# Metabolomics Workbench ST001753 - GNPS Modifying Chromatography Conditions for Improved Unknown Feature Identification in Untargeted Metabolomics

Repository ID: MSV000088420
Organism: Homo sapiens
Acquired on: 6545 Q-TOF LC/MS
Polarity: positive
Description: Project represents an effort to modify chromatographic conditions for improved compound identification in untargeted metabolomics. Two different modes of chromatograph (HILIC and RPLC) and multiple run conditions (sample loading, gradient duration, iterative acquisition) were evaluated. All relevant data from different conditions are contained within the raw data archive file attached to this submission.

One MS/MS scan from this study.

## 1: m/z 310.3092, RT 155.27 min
43.0179 37 "C2H3O+"
55.0524 24
57.0706 97 "C4H9+"
67.0538 23 "C5H7+"
69.0699 58 "C5H9+"
71.0857 100 "C5H11+"
81.0690 32 "C6H9+"
83.0858 51 "C6H11+"
86.0606 56 "C4H8NO+"
95.0858 45 "C7H11+"
97.0998 24
100.0763 28 "C5H10NO+"
109.1010 55 "C8H13+"
111.0798 36 "C7H11O+"
114.0914 25 "C6H12NO+"
121.0996 25
135.1165 23 "C10H15+"
310.3092 37 "C20H40NO+ precursor"
Identity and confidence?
Ion C20H40NO+, likely [M+H]+ of C20H39NO; structure open. Estimated probability 0.84.
